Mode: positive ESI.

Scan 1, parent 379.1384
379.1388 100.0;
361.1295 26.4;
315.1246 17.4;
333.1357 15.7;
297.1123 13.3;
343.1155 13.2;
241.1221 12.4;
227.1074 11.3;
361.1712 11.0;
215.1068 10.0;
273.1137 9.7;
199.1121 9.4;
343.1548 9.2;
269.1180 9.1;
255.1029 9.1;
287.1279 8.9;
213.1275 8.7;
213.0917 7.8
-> Ion formula C19H23O8+; adduct and structure open. RT 4.1 min.
Annotated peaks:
379.1388 precursor
361.1295 C19H21O7+ (H2O lost)
297.1123 C18H17O4+ (CH6O4 lost)
287.1279 C17H19O4+ (C2H4O4 lost)
269.1180 C17H17O3+ (C2H6O5 lost)
241.1221 C16H17O2+ (C3H6O6 lost)
227.1074 C15H15O2+ (C4H8O6 lost)
215.1068 C14H15O2+ (C5H8O6 lost)
213.1275 C15H17O+ (C4H6O7 lost)
213.0917 C14H13O2+ (C5H10O6 lost)
199.1121 C14H15O+ (C5H8O7 lost)

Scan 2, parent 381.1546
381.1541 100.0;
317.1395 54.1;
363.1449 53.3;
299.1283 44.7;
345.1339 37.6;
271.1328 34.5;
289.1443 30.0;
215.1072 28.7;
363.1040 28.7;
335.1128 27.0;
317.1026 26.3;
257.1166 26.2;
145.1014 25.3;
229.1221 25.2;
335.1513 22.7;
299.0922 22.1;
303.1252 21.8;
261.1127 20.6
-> C19H25O8+; most likely C19H24O8 as [M+H]+. No structure assigned. RT 4.5 min.
Annotated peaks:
381.1541 precursor
363.1449 C19H23O7+ (H2O lost)
345.1339 C19H21O6+ (2 H2O lost)
335.1128 C17H19O7+ (C2H6O lost)
317.1395 C18H21O5+ (CH2O2 + H2O lost)
317.1026 C17H17O6+ (C2H8O2 lost)
299.1283 C18H19O4+ (CH6O4 lost)
299.0922 C17H15O5+ (C2H10O3 lost)
289.1443 C17H21O4+ (C2H4O4 lost)
271.1328 C17H19O3+ (C2H6O5 lost)
261.1127 C15H17O4+ (C4H8O4 lost)
257.1166 C16H17O3+ (C3H8O5 lost)
229.1221 C15H17O2+ (C4H8O6 lost)
215.1072 C14H15O2+ (C5H10O6 lost)
145.1014 C11H13+

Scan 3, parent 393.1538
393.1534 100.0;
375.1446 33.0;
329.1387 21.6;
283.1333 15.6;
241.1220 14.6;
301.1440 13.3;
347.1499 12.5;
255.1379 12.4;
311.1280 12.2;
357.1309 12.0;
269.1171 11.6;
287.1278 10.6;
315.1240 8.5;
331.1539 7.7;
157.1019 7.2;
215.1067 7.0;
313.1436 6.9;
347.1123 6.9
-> Ion formula C20H25O8+; adduct and structure open. RT 4.9 min.
Annotated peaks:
393.1534 precursor
375.1446 C20H23O7+ (H2O lost)
347.1499 C19H23O6+ (CH2O2 lost)
347.1123 C18H19O7+ (C2H6O lost)
331.1539 C19H23O5+ (CH2O3 lost)
329.1387 C19H21O5+ (CH2O2 + H2O lost)
313.1436 C19H21O4+ (CH4O4 lost)
311.1280 C19H19O4+ (CH6O4 lost)
301.1440 C18H21O4+ (C2H4O4 lost)
287.1278 C17H19O4+ (C3H6O4 lost)
283.1333 C18H19O3+ (C2H6O5 lost)
269.1171 C17H17O3+ (C3H8O5 lost)
255.1379 C17H19O2+ (C3H6O6 lost)
241.1220 C16H17O2+ (C4H8O6 lost)
215.1067 C14H15O2+ (C6H10O6 lost)
157.1019 C12H13+

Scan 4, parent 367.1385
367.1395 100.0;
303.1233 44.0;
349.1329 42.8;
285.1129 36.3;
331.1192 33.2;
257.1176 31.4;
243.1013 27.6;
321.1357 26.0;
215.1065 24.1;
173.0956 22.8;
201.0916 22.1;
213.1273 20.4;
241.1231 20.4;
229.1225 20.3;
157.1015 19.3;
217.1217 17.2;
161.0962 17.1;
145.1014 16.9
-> C18H23O8+; most likely C18H22O8 as [M+H]+. No structure assigned. RT 3.9 min.
Annotated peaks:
367.1395 precursor
303.1233 C17H19O5+ (CH2O2 + H2O lost)
285.1129 C17H17O4+ (CH6O4 lost)
257.1176 C16H17O3+ (C2H6O5 lost)
243.1013 C15H15O3+ (C3H8O5 lost)
241.1231 C16H17O2+ (C2H6O6 lost)
229.1225 C15H17O2+ (C3H6O6 lost)
217.1217 C14H17O2+ (C4H6O6 lost)
215.1065 C14H15O2+ (C4H8O6 lost)
213.1273 C15H17O+ (C3H6O7 lost)
201.0916 C13H13O2+ (C5H10O6 lost)
173.0956 C12H13O+ (C6H10O7 lost)
161.0962 C11H13O+
157.1015 C12H13+
145.1014 C11H13+

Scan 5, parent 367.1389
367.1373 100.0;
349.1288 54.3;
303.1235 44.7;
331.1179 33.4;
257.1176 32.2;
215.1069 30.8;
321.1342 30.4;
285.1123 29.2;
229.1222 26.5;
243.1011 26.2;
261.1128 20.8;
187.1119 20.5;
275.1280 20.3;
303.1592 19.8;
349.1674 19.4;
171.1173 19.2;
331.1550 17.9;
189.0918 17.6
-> Ion formula C18H23O8+; adduct and structure open. RT 4.7 min.
Annotated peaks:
367.1373 precursor
349.1288 C18H21O7+ (H2O lost)
331.1179 C18H19O6+ (2 H2O lost)
321.1342 C17H21O6+ (CH2O2 lost)
303.1235 C17H19O5+ (CH2O2 + H2O lost)
285.1123 C17H17O4+ (CH6O4 lost)
275.1280 C16H19O4+ (C2H4O4 lost)
261.1128 C15H17O4+ (C3H6O4 lost)
257.1176 C16H17O3+ (C2H6O5 lost)
243.1011 C15H15O3+ (C3H8O5 lost)
229.1222 C15H17O2+ (C3H6O6 lost)
215.1069 C14H15O2+ (C4H8O6 lost)
189.0918 C12H13O2+ (C6H10O6 lost)
187.1119 C13H15O+ (C5H8O7 lost)
171.1173 C13H15+ (C5H8O8 lost)

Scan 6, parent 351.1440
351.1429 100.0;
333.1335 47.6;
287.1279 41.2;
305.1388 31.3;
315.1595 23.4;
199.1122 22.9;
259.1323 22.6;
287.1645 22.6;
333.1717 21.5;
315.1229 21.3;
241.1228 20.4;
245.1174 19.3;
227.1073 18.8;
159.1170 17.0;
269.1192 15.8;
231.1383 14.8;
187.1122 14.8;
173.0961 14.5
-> C18H23O7+; most likely C18H22O7 as [M+H]+. No structure assigned. RT 5.2 min.
Annotated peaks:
351.1429 precursor
333.1335 C18H21O6+ (H2O lost)
315.1229 C18H19O5+ (2 H2O lost)
305.1388 C17H21O5+ (CH2O2 lost)
287.1279 C17H19O4+ (CH2O2 + H2O lost)
259.1323 C16H19O3+ (C2H4O4 lost)
245.1174 C15H17O3+ (C3H6O4 lost)
241.1228 C16H17O2+ (C2H6O5 lost)
231.1383 C15H19O2+ (C3H4O5 lost)
227.1073 C15H15O2+ (C3H8O5 lost)
199.1122 C14H15O+ (C4H8O6 lost)
187.1122 C13H15O+ (C5H8O6 lost)
173.0961 C12H13O+ (C6H10O6 lost)
159.1170 C12H15+ (C6H8O7 lost)

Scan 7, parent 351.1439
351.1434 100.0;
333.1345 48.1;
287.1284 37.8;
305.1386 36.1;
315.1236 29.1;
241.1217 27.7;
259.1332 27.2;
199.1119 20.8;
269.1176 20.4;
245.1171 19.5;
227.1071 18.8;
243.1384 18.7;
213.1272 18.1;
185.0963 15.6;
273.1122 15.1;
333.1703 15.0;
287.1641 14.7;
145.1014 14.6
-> C18H23O7+; most likely C18H22O7 as [M+H]+. No structure assigned. RT 5.0 min.
Annotated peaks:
351.1434 precursor
333.1345 C18H21O6+ (H2O lost)
315.1236 C18H19O5+ (2 H2O lost)
305.1386 C17H21O5+ (CH2O2 lost)
287.1284 C17H19O4+ (CH2O2 + H2O lost)
273.1122 C16H17O4+ (C2H6O3 lost)
269.1176 C17H17O3+ (CH6O4 lost)
259.1332 C16H19O3+ (C2H4O4 lost)
245.1171 C15H17O3+ (C3H6O4 lost)
243.1384 C16H19O2+ (C2H4O5 lost)
241.1217 C16H17O2+ (C2H6O5 lost)
227.1071 C15H15O2+ (C3H8O5 lost)
213.1272 C15H17O+ (C3H6O6 lost)
199.1119 C14H15O+ (C4H8O6 lost)
185.0963 C13H13O+ (C5H10O6 lost)
145.1014 C11H13+

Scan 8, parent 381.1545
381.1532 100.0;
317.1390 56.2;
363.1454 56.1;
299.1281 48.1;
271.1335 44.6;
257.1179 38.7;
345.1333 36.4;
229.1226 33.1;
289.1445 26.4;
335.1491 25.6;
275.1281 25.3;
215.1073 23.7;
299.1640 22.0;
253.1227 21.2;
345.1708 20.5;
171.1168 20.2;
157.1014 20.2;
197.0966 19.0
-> C19H25O8+; most likely C19H24O8 as [M+H]+. No structure assigned. RT 4.8 min.
Annotated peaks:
381.1532 precursor
345.1333 C19H21O6+ (2 H2O lost)
335.1491 C18H23O6+ (CH2O2 lost)
317.1390 C18H21O5+ (CH2O2 + H2O lost)
299.1281 C18H19O4+ (CH6O4 lost)
289.1445 C17H21O4+ (C2H4O4 lost)
275.1281 C16H19O4+ (C3H6O4 lost)
271.1335 C17H19O3+ (C2H6O5 lost)
257.1179 C16H17O3+ (C3H8O5 lost)
253.1227 C17H17O2+ (C2H8O6 lost)
229.1226 C15H17O2+ (C4H8O6 lost)
215.1073 C14H15O2+ (C5H10O6 lost)
197.0966 C14H13O+ (C5H12O7 lost)
171.1168 C13H15+
157.1014 C12H13+

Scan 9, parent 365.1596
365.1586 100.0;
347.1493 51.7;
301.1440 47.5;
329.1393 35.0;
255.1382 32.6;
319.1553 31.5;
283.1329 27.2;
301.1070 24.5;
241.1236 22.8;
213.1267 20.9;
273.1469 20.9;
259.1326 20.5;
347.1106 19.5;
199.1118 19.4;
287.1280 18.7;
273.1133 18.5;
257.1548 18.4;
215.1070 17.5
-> C19H25O7+; most likely C19H24O7 as [M+H]+. No structure assigned. RT 5.2 min.
Annotated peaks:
365.1586 precursor
347.1493 C19H23O6+ (H2O lost)
329.1393 C19H21O5+ (2 H2O lost)
301.1440 C18H21O4+ (CH2O2 + H2O lost)
301.1070 C17H17O5+ (C2H8O2 lost)
287.1280 C17H19O4+ (C2H6O3 lost)
283.1329 C18H19O3+ (CH6O4 lost)
273.1133 C16H17O4+ (C3H8O3 lost)
259.1326 C16H19O3+ (C3H6O4 lost)
257.1548 C17H21O2+ (C2H4O5 lost)
255.1382 C17H19O2+ (C2H6O5 lost)
215.1070 C14H15O2+ (C5H10O5 lost)
213.1267 C15H17O+ (C4H8O6 lost)
199.1118 C14H15O+ (C5H10O6 lost)

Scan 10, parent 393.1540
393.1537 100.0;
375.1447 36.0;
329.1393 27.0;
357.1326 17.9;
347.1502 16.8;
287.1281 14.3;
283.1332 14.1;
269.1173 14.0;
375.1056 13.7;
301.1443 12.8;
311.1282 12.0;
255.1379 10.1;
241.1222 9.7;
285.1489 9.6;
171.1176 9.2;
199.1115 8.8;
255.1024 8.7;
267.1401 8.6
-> Ion formula C20H25O8+; adduct and structure open. RT 4.6 min.
Annotated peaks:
393.1537 precursor
375.1447 C20H23O7+ (H2O lost)
357.1326 C20H21O6+ (2 H2O lost)
329.1393 C19H21O5+ (CH2O2 + H2O lost)
311.1282 C19H19O4+ (CH6O4 lost)
301.1443 C18H21O4+ (C2H4O4 lost)
287.1281 C17H19O4+ (C3H6O4 lost)
285.1489 C18H21O3+ (C2H4O5 lost)
283.1332 C18H19O3+ (C2H6O5 lost)
269.1173 C17H17O3+ (C3H8O5 lost)
255.1379 C17H19O2+ (C3H6O6 lost)
255.1024 C16H15O3+ (C4H10O5 lost)
241.1222 C16H17O2+ (C4H8O6 lost)
199.1115 C14H15O+ (C6H10O7 lost)
171.1176 C13H15+

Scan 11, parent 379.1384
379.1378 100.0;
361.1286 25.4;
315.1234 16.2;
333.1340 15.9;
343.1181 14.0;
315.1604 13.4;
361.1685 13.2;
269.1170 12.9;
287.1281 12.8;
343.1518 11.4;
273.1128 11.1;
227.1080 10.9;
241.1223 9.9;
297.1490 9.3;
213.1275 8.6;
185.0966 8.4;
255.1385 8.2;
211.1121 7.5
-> Ion formula C19H23O8+; adduct and structure open. RT 4.7 min.
Annotated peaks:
379.1378 precursor
361.1286 C19H21O7+ (H2O lost)
343.1181 C19H19O6+ (2 H2O lost)
333.1340 C18H21O6+ (CH2O2 lost)
315.1234 C18H19O5+ (CH2O2 + H2O lost)
287.1281 C17H19O4+ (C2H4O4 lost)
273.1128 C16H17O4+ (C3H6O4 lost)
269.1170 C17H17O3+ (C2H6O5 lost)
255.1385 C17H19O2+ (C2H4O6 lost)
241.1223 C16H17O2+ (C3H6O6 lost)
213.1275 C15H17O+ (C4H6O7 lost)
211.1121 C15H15O+ (C4H8O7 lost)
185.0966 C13H13O+ (C6H10O7 lost)

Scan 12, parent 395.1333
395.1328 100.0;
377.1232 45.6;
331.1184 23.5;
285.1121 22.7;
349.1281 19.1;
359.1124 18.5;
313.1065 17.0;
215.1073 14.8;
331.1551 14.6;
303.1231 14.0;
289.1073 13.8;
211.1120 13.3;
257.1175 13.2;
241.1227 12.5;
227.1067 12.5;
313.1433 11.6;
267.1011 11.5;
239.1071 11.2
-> Ion formula C19H23O9+; adduct and structure open. RT 3.9 min.
Annotated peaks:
395.1328 precursor
377.1232 C19H21O8+ (H2O lost)
359.1124 C19H19O7+ (2 H2O lost)
349.1281 C18H21O7+ (CH2O2 lost)
331.1184 C18H19O6+ (CH2O2 + H2O lost)
313.1065 C18H17O5+ (CH6O4 lost)
303.1231 C17H19O5+ (C2H4O4 lost)
289.1073 C16H17O5+ (C3H6O4 lost)
285.1121 C17H17O4+ (C2H6O5 lost)
267.1011 C17H15O3+ (C2H8O6 lost)
257.1175 C16H17O3+ (C3H6O6 lost)
241.1227 C16H17O2+ (C3H6O7 lost)
239.1071 C16H15O2+ (C3H8O7 lost)
227.1067 C15H15O2+ (C4H8O7 lost)
215.1073 C14H15O2+ (C5H8O7 lost)
211.1120 C15H15O+ (C4H8O8 lost)

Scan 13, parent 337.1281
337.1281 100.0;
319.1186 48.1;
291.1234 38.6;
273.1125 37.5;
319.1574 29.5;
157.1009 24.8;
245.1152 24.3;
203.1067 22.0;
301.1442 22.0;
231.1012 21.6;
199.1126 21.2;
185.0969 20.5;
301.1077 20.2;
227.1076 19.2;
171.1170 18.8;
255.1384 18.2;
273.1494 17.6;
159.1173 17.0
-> Best ion formula, uncertain: C17H21O7+. RT 4.4 min.
Annotated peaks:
337.1281 precursor
319.1186 C17H19O6+ (H2O lost)
301.1077 C17H17O5+ (2 H2O lost)
291.1234 C16H19O5+ (CH2O2 lost)
273.1125 C16H17O4+ (CH2O2 + H2O lost)
231.1012 C14H15O3+ (C3H6O4 lost)
227.1076 C15H15O2+ (C2H6O5 lost)
203.1067 C13H15O2+ (C4H6O5 lost)
199.1126 C14H15O+ (C3H6O6 lost)
185.0969 C13H13O+ (C4H8O6 lost)
171.1170 C13H15+ (C4H6O7 lost)
159.1173 C12H15+ (C5H6O7 lost)
157.1009 C12H13+ (C5H8O7 lost)

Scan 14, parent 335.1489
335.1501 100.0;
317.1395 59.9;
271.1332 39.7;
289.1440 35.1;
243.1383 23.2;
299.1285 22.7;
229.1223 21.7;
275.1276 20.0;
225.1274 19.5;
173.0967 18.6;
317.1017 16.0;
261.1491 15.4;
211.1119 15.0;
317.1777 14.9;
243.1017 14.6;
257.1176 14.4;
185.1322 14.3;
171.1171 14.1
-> Ion formula C18H23O6+; adduct and structure open. RT 5.1 min.
Annotated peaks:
335.1501 precursor
317.1395 C18H21O5+ (H2O lost)
299.1285 C18H19O4+ (2 H2O lost)
289.1440 C17H21O4+ (CH2O2 lost)
275.1276 C16H19O4+ (C2H4O2 lost)
271.1332 C17H19O3+ (CH2O2 + H2O lost)
261.1491 C16H21O3+ (C2H2O3 lost)
257.1176 C16H17O3+ (C2H6O3 lost)
243.1383 C16H19O2+ (C2H4O4 lost)
243.1017 C15H15O3+ (C3H8O3 lost)
229.1223 C15H17O2+ (C3H6O4 lost)
225.1274 C16H17O+ (C2H6O5 lost)
211.1119 C15H15O+ (C3H8O5 lost)
185.1322 C14H17+ (C4H6O6 lost)
173.0967 C12H13O+ (C6H10O5 lost)
171.1171 C13H15+ (C5H8O6 lost)

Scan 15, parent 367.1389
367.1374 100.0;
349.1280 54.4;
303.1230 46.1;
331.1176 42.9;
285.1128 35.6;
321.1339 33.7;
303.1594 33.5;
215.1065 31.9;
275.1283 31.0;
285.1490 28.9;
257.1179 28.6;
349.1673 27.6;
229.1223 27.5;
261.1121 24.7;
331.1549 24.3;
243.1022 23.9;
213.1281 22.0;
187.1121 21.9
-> Ion formula C18H23O8+; adduct and structure open. RT 4.9 min.
Annotated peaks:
367.1374 precursor
349.1280 C18H21O7+ (H2O lost)
331.1176 C18H19O6+ (2 H2O lost)
321.1339 C17H21O6+ (CH2O2 lost)
303.1230 C17H19O5+ (CH2O2 + H2O lost)
285.1128 C17H17O4+ (CH6O4 lost)
275.1283 C16H19O4+ (C2H4O4 lost)
261.1121 C15H17O4+ (C3H6O4 lost)
257.1179 C16H17O3+ (C2H6O5 lost)
243.1022 C15H15O3+ (C3H8O5 lost)
229.1223 C15H17O2+ (C3H6O6 lost)
215.1065 C14H15O2+ (C4H8O6 lost)
213.1281 C15H17O+ (C3H6O7 lost)
187.1121 C13H15O+ (C5H8O7 lost)

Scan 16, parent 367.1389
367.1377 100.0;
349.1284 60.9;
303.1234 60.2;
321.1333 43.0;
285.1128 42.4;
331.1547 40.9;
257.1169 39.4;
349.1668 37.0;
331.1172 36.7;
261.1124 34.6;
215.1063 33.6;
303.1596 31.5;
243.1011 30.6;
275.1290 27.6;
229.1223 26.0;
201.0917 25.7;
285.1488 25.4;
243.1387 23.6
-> C18H23O8+; most likely C18H22O8 as [M+H]+. No structure assigned. RT 5.0 min.
Annotated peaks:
367.1377 precursor
349.1284 C18H21O7+ (H2O lost)
331.1172 C18H19O6+ (2 H2O lost)
321.1333 C17H21O6+ (CH2O2 lost)
303.1234 C17H19O5+ (CH2O2 + H2O lost)
285.1128 C17H17O4+ (CH6O4 lost)
261.1124 C15H17O4+ (C3H6O4 lost)
257.1169 C16H17O3+ (C2H6O5 lost)
243.1387 C16H19O2+ (C2H4O6 lost)
243.1011 C15H15O3+ (C3H8O5 lost)
229.1223 C15H17O2+ (C3H6O6 lost)
215.1063 C14H15O2+ (C4H8O6 lost)
201.0917 C13H13O2+ (C5H10O6 lost)

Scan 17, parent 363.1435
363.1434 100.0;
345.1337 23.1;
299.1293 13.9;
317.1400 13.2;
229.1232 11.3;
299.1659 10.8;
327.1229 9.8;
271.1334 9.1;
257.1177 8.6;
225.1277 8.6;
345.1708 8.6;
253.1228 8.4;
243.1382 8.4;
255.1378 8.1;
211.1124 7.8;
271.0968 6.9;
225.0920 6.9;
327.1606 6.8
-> Ion formula C19H23O7+; adduct and structure open. Possibly formed in the source. RT 4.8 min.
Annotated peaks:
363.1434 precursor
345.1337 C19H21O6+ (H2O lost)
327.1229 C19H19O5+ (2 H2O lost)
271.1334 C17H19O3+ (C2H4O4 lost)
271.0968 C16H15O4+ (C3H8O3 lost)
257.1177 C16H17O3+ (C3H6O4 lost)
255.1378 C17H19O2+ (C2H4O5 lost)
253.1228 C17H17O2+ (C2H6O5 lost)
243.1382 C16H19O2+ (C3H4O5 lost)
229.1232 C15H17O2+ (C4H6O5 lost)
225.1277 C16H17O+ (C3H6O6 lost)
225.0920 C15H13O2+ (C4H10O5 lost)
211.1124 C15H15O+ (C4H8O6 lost)

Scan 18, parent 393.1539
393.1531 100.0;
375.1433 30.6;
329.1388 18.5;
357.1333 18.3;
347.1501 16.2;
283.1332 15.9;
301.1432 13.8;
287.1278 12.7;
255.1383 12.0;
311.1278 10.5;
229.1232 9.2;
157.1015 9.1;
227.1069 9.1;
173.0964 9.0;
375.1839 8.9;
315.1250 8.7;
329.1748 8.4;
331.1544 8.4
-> Ion formula C20H25O8+; adduct and structure open. RT 5.1 min.
Annotated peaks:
393.1531 precursor
375.1433 C20H23O7+ (H2O lost)
357.1333 C20H21O6+ (2 H2O lost)
347.1501 C19H23O6+ (CH2O2 lost)
331.1544 C19H23O5+ (CH2O3 lost)
329.1388 C19H21O5+ (CH2O2 + H2O lost)
311.1278 C19H19O4+ (CH6O4 lost)
301.1432 C18H21O4+ (C2H4O4 lost)
287.1278 C17H19O4+ (C3H6O4 lost)
283.1332 C18H19O3+ (C2H6O5 lost)
255.1383 C17H19O2+ (C3H6O6 lost)
229.1232 C15H17O2+ (C5H8O6 lost)
227.1069 C15H15O2+ (C5H10O6 lost)
173.0964 C12H13O+
157.1015 C12H13+

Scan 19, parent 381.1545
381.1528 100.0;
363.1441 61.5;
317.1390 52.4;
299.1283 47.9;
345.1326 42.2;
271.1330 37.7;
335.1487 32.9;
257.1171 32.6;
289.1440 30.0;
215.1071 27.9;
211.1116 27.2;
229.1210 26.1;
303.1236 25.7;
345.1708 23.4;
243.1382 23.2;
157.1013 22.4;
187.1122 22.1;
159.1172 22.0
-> Ion formula C19H25O8+; adduct and structure open. RT 5.1 min.
Annotated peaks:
381.1528 precursor
363.1441 C19H23O7+ (H2O lost)
345.1326 C19H21O6+ (2 H2O lost)
335.1487 C18H23O6+ (CH2O2 lost)
317.1390 C18H21O5+ (CH2O2 + H2O lost)
303.1236 C17H19O5+ (C2H6O3 lost)
299.1283 C18H19O4+ (CH6O4 lost)
289.1440 C17H21O4+ (C2H4O4 lost)
271.1330 C17H19O3+ (C2H6O5 lost)
257.1171 C16H17O3+ (C3H8O5 lost)
243.1382 C16H19O2+ (C3H6O6 lost)
215.1071 C14H15O2+ (C5H10O6 lost)
211.1116 C15H15O+ (C4H10O7 lost)
187.1122 C13H15O+ (C6H10O7 lost)
159.1172 C12H15+
157.1013 C12H13+

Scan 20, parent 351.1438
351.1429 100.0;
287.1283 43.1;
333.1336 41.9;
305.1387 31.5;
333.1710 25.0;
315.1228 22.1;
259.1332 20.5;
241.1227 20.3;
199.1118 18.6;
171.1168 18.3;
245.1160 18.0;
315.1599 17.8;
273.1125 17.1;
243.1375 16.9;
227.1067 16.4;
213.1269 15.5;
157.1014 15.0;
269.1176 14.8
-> C18H23O7+; most likely C18H22O7 as [M+H]+. No structure assigned. RT 5.1 min.
Chance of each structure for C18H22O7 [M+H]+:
CCc1oc(=O)cc2c1CC1OC(=O)C3(C)C(O)C(O)C(O)C2(C)C13 8%
CC1C(=O)OC2CC34C5CC(C(C)(C)C)C3C(=O)OC4(C(=O)O5)C21O 4%
something else 88%
Annotated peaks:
351.1429 precursor
333.1336 C18H21O6+ (H2O lost)
315.1228 C18H19O5+ (2 H2O lost)
305.1387 C17H21O5+ (CH2O2 lost)
287.1283 C17H19O4+ (CH2O2 + H2O lost)
273.1125 C16H17O4+ (C2H6O3 lost)
269.1176 C17H17O3+ (CH6O4 lost)
259.1332 C16H19O3+ (C2H4O4 lost)
243.1375 C16H19O2+ (C2H4O5 lost)
241.1227 C16H17O2+ (C2H6O5 lost)
227.1067 C15H15O2+ (C3H8O5 lost)
213.1269 C15H17O+ (C3H6O6 lost)
199.1118 C14H15O+ (C4H8O6 lost)
171.1168 C13H15+ (C5H8O7 lost)
157.1014 C12H13+ (C6H10O7 lost)

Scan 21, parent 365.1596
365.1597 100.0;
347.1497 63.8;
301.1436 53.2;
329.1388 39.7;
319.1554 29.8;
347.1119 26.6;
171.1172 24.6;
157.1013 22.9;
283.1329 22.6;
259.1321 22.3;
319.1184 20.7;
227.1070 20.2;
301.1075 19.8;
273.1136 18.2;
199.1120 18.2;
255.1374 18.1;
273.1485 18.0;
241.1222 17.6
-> C19H25O7+; most likely C19H24O7 as [M+H]+. No structure assigned. RT 4.9 min.
Annotated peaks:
365.1597 precursor
347.1497 C19H23O6+ (H2O lost)
329.1388 C19H21O5+ (2 H2O lost)
319.1184 C17H19O6+ (C2H6O lost)
301.1436 C18H21O4+ (CH2O2 + H2O lost)
301.1075 C17H17O5+ (C2H8O2 lost)
283.1329 C18H19O3+ (CH6O4 lost)
273.1485 C17H21O3+ (C2H4O4 lost)
259.1321 C16H19O3+ (C3H6O4 lost)
255.1374 C17H19O2+ (C2H6O5 lost)
241.1222 C16H17O2+ (C3H8O5 lost)
227.1070 C15H15O2+ (C4H10O5 lost)
199.1120 C14H15O+ (C5H10O6 lost)
171.1172 C13H15+ (C6H10O7 lost)
157.1013 C12H13+

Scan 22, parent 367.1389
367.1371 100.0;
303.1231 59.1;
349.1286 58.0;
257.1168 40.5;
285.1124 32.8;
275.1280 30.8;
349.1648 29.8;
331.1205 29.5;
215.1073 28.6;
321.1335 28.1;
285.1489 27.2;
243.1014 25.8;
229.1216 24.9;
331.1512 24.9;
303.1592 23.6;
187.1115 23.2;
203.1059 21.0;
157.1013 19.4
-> C18H23O8+; most likely C18H22O8 as [M+H]+. No structure assigned. RT 4.8 min.
Annotated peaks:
367.1371 precursor
349.1286 C18H21O7+ (H2O lost)
321.1335 C17H21O6+ (CH2O2 lost)
303.1231 C17H19O5+ (CH2O2 + H2O lost)
285.1124 C17H17O4+ (CH6O4 lost)
275.1280 C16H19O4+ (C2H4O4 lost)
257.1168 C16H17O3+ (C2H6O5 lost)
243.1014 C15H15O3+ (C3H8O5 lost)
229.1216 C15H17O2+ (C3H6O6 lost)
215.1073 C14H15O2+ (C4H8O6 lost)
203.1059 C13H15O2+ (C5H8O6 lost)
187.1115 C13H15O+ (C5H8O7 lost)
157.1013 C12H13+

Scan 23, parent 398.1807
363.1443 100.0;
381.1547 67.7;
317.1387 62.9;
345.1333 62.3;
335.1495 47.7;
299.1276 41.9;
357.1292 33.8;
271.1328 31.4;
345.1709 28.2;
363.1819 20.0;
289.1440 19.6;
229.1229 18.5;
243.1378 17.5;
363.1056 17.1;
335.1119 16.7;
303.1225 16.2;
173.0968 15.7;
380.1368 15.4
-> C19H28NO8+; most likely C19H24O8 as [M+NH4]+. No structure assigned. RT 5.1 min.
Annotated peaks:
381.1547 C19H25O8+ (NH3 lost)
363.1443 C19H23O7+ (H2O + NH3 lost)
345.1333 C19H21O6+ (2 H2O + NH3 lost)
335.1495 C18H23O6+ (CH5NO2 lost)
335.1119 C17H19O7+ (C2H9NO lost)
317.1387 C18H21O5+ (CH7NO3 lost)
303.1225 C17H19O5+ (C2H9NO3 lost)
299.1276 C18H19O4+ (CH9NO4 lost)
289.1440 C17H21O4+ (C2H7NO4 lost)
271.1328 C17H19O3+ (C2H9NO5 lost)
243.1378 C16H19O2+ (C3H9NO6 lost)
229.1229 C15H17O2+ (C4H11NO6 lost)
173.0968 C12H13O+

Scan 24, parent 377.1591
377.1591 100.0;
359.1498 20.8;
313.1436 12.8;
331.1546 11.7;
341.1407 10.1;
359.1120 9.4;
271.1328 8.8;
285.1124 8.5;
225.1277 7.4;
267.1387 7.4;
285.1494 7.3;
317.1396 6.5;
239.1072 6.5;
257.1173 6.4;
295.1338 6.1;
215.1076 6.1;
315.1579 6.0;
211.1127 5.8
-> Ion formula C20H25O7+; adduct and structure open. RT 5.0 min.
Annotated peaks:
377.1591 precursor
359.1498 C20H23O6+ (H2O lost)
331.1546 C19H23O5+ (CH2O2 lost)
313.1436 C19H21O4+ (CH2O2 + H2O lost)
295.1338 C19H19O3+ (CH6O4 lost)
285.1494 C18H21O3+ (C2H4O4 lost)
285.1124 C17H17O4+ (C3H8O3 lost)
271.1328 C17H19O3+ (C3H6O4 lost)
267.1387 C18H19O2+ (C2H6O5 lost)
257.1173 C16H17O3+ (C4H8O4 lost)
239.1072 C16H15O2+ (C4H10O5 lost)
225.1277 C16H17O+ (C4H8O6 lost)
215.1076 C14H15O2+ (C6H10O5 lost)
211.1127 C15H15O+ (C5H10O6 lost)

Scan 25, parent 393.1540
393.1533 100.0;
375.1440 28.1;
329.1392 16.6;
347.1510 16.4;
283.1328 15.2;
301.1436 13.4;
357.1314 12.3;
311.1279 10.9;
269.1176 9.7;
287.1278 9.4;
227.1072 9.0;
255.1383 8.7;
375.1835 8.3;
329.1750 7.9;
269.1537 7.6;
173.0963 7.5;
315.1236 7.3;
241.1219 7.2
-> Ion formula C20H25O8+; adduct and structure open. RT 5.2 min.
Annotated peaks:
393.1533 precursor
375.1440 C20H23O7+ (H2O lost)
329.1392 C19H21O5+ (CH2O2 + H2O lost)
315.1236 C18H19O5+ (C2H6O3 lost)
311.1279 C19H19O4+ (CH6O4 lost)
301.1436 C18H21O4+ (C2H4O4 lost)
287.1278 C17H19O4+ (C3H6O4 lost)
283.1328 C18H19O3+ (C2H6O5 lost)
269.1537 C18H21O2+ (C2H4O6 lost)
269.1176 C17H17O3+ (C3H8O5 lost)
255.1383 C17H19O2+ (C3H6O6 lost)
241.1219 C16H17O2+ (C4H8O6 lost)
227.1072 C15H15O2+ (C5H10O6 lost)
173.0963 C12H13O+

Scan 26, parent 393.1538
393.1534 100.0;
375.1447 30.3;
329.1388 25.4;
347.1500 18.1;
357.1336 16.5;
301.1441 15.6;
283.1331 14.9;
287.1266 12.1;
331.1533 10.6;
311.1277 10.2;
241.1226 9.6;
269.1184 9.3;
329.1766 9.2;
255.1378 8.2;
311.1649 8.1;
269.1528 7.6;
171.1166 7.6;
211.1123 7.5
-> Ion formula C20H25O8+; adduct and structure open. RT 5.0 min.
Annotated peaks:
393.1534 precursor
375.1447 C20H23O7+ (H2O lost)
357.1336 C20H21O6+ (2 H2O lost)
347.1500 C19H23O6+ (CH2O2 lost)
331.1533 C19H23O5+ (CH2O3 lost)
329.1388 C19H21O5+ (CH2O2 + H2O lost)
311.1277 C19H19O4+ (CH6O4 lost)
301.1441 C18H21O4+ (C2H4O4 lost)
283.1331 C18H19O3+ (C2H6O5 lost)
269.1184 C17H17O3+ (C3H8O5 lost)
255.1378 C17H19O2+ (C3H6O6 lost)
241.1226 C16H17O2+ (C4H8O6 lost)
211.1123 C15H15O+ (C5H10O7 lost)
171.1166 C13H15+

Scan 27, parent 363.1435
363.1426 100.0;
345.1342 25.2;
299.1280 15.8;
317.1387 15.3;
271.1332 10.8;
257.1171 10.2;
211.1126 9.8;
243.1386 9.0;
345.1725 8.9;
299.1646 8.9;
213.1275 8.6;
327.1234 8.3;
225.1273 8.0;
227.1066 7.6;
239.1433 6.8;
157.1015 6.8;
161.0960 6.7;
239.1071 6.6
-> Ion formula C19H23O7+; adduct and structure open. RT 5.0 min.
Annotated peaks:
363.1426 precursor
345.1342 C19H21O6+ (H2O lost)
327.1234 C19H19O5+ (2 H2O lost)
317.1387 C18H21O5+ (CH2O2 lost)
299.1280 C18H19O4+ (CH2O2 + H2O lost)
271.1332 C17H19O3+ (C2H4O4 lost)
257.1171 C16H17O3+ (C3H6O4 lost)
243.1386 C16H19O2+ (C3H4O5 lost)
239.1433 C17H19O+ (C2H4O6 lost)
239.1071 C16H15O2+ (C3H8O5 lost)
227.1066 C15H15O2+ (C4H8O5 lost)
225.1273 C16H17O+ (C3H6O6 lost)
213.1275 C15H17O+ (C4H6O6 lost)
211.1126 C15H15O+ (C4H8O6 lost)
161.0960 C11H13O+
157.1015 C12H13+

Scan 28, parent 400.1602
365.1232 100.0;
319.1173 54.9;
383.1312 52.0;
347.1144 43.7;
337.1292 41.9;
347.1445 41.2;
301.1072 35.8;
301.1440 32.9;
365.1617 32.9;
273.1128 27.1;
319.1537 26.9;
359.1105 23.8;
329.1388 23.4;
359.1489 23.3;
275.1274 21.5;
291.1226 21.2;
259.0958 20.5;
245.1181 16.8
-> C18H26NO9+; most likely C18H22O9 as [M+NH4]+. No structure assigned. RT 4.2 min.
Annotated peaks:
365.1232 C18H21O8+ (H2O + NH3 lost)
337.1292 C17H21O7+ (CH5NO2 lost)
319.1173 C17H19O6+ (CH7NO3 lost)
301.1072 C17H17O5+ (CH9NO4 lost)
291.1226 C16H19O5+ (C2H7NO4 lost)
275.1274 C16H19O4+ (C2H7NO5 lost)
273.1128 C16H17O4+ (C2H9NO5 lost)
259.0958 C15H15O4+ (C3H11NO5 lost)
245.1181 C15H17O3+ (C3H9NO6 lost)

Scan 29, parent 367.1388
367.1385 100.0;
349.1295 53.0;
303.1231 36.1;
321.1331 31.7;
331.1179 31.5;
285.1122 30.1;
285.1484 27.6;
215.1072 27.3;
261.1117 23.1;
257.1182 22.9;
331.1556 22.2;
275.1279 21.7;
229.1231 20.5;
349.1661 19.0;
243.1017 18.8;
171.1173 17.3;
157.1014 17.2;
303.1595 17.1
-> Ion formula C18H23O8+; adduct and structure open. RT 4.5 min.
Annotated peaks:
367.1385 precursor
349.1295 C18H21O7+ (H2O lost)
331.1179 C18H19O6+ (2 H2O lost)
321.1331 C17H21O6+ (CH2O2 lost)
303.1231 C17H19O5+ (CH2O2 + H2O lost)
285.1122 C17H17O4+ (CH6O4 lost)
275.1279 C16H19O4+ (C2H4O4 lost)
261.1117 C15H17O4+ (C3H6O4 lost)
257.1182 C16H17O3+ (C2H6O5 lost)
243.1017 C15H15O3+ (C3H8O5 lost)
229.1231 C15H17O2+ (C3H6O6 lost)
215.1072 C14H15O2+ (C4H8O6 lost)
171.1173 C13H15+ (C5H8O8 lost)
157.1014 C12H13+

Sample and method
Source given for the study: environmental samples
Mass spectrometer: Q Exactive
This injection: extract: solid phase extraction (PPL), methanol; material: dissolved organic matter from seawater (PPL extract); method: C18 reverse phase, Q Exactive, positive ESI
Title: Lab ETNP 2017 and 2018
Tags: DOM, marine metabolomes
